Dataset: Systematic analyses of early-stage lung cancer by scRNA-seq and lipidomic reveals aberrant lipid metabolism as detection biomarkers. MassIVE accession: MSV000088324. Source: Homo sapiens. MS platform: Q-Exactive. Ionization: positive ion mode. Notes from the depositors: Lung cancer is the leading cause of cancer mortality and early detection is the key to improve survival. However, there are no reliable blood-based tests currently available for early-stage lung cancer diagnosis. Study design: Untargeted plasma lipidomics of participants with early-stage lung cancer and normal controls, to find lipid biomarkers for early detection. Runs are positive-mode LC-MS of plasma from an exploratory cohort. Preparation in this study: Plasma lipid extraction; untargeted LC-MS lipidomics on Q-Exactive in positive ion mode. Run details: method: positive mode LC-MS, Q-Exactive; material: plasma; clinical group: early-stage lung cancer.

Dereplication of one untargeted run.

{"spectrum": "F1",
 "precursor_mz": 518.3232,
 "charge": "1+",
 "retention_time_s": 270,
 "data": {"53.053": 17, "57.071": [38, "C4H9+"], "59.061": 108, "60.082": [24, "C3H10N+"], "67.055": 20, "71.074": 20, "71.087": [20, "C5H11+"], "80.949": 28, "86.097": [225, "C5H12N+"], "87.951": 20, "91.046": 23, "91.930": 38, "104.108": [999, "C5H14NO+"], "105.111": 25, "118.123": 19, "146.982": [233, "C2H5NaO4P+"], "179.097": 22, "313.274": [139, "C19H37O3+"], "379.424": 27, "403.678": 21, "459.249": [558, "C21H41NaO7P+ loss of C3H9N"], "460.256": 36, "471.499": 24, "518.322": [681, "precursor"]}}
Call: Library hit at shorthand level: LPC 16:0 | C24H50NO7P | [M+Na]+. The spectrum gives chain length, not branching or attachment site. (lysophosphatidylcholine)

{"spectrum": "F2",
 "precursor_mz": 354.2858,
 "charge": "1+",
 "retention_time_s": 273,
 "data": {"55.055": 11, "57.071": 18, "59.050": [211, "C3H7O+"], "83.086": 10, "87.045": [120, "C4H7O2+"], "89.060": 27, "101.097": 33, "103.076": [999, "C5H11O2+"], "104.079": 22, "107.071": 11, "119.071": 37, "163.133": 30, "175.133": [73, "C9H19O3+"], "354.285": [29, "precursor"]}}
Call: Ion C17H40NO6+, likely [M+NH4]+ of C17H36O6; structure open. Likely class: Organooxygen compounds. Estimated probability 0.95.
Candidates for C17H36O6 [M+NH4]+, with the chance of each: CCCCOCCOCCOCOCCOCCOCCCC: 0.42; other: 0.58

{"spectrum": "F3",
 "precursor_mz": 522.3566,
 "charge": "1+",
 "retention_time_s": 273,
 "data": {"58.040": 21, "59.061": 59, "60.082": [72, "C3H10N+"], "71.074": 13, "86.097": [261, "C5H12N+"], "88.113": 32, "91.929": 10, "91.934": 14, "104.108": [753, "C5H14NO+"], "105.111": 10, "125.000": [123, "C2H6O4P+"], "184.074": [999, "C5H15NO4P+"], "185.076": 26, "339.290": 15, "504.346": [52, "C26H51NO6P+ loss of H2O"], "522.356": [555, "precursor"]}}
Call: LPC 18:1, C26H52NO7P, [M+H]+; lysophosphatidylcholine by its class-specific fragments. The chain is known only by its carbons and double bonds.

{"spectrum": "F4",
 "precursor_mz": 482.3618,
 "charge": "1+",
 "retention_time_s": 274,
 "data": {"57.071": [30, "C4H9+"], "59.061": 12, "60.082": [55, "C3H10N+"], "71.086": [26, "C5H11+"], "85.102": [28, "C6H13+"], "86.097": [148, "C5H12N+"], "89.060": 10, "91.928": 11, "91.934": 27, "104.108": [999, "C5H14NO+"], "105.111": 24, "125.000": [108, "C2H6O4P+"], "147.065": 11, "184.074": [209, "C5H15NO4P+"], "482.361": [426, "precursor"]}}
Call: C24H52NO6P, seen as [M+H]+: LPC O-16:0. The spectrum gives chain length, not branching or attachment site. Belongs to ether lysophosphatidylcholine.

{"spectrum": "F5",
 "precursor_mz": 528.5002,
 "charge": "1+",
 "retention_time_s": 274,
 "data": {"55.055": 35, "57.071": [652, "C4H9+"], "59.061": 224, "62.045": 27, "69.071": 33, "71.086": [999, "C5H11+"], "83.050": [48, "C5H7O+"], "85.102": [639, "C6H13+"], "88.011": 27, "91.931": 99, "99.117": [56, "C7H15+"], "101.060": [298, "C5H9O2+"], "111.044": [350, "C6H7O2+"], "113.133": [73, "C8H17+"], "129.055": [362, "C6H9O3+"], "147.065": [361, "C6H11O4+"], "158.910": 36, "206.808": 35, "256.265": [44, "C16H34NO+"], "311.258": 372, "326.151": 41, "329.271": [109, "C19H37O4+"], "481.814": 44, "511.473": [178, "C32H63O4+ loss of NH3"]}}
Call: Ion C32H66NO4+, likely [M+NH4]+ of C32H62O4; structure open. Likely class: Fatty Acyls. Estimated probability 0.99.
Candidates for C32H62O4 [M+NH4]+, with the chance of each: bis(11-methyldodecyl) hexanedioate, CC(C)CCCCCCCCCCOC(=O)CCCCC(=O)OCCCCCCCCCCC(C)C: 0.23; ditridecyl hexanedioate, CCCCCCCCCCCCCOC(=O)CCCCC(=O)OCCCCCCCCCCCCC: 0.06; bis(3-butylnonyl) hexanedioate, CCCCCCC(CCCC)CCOC(=O)CCCCC(=O)OCCC(CCCC)CCCCCC: 0.05; other: 0.66
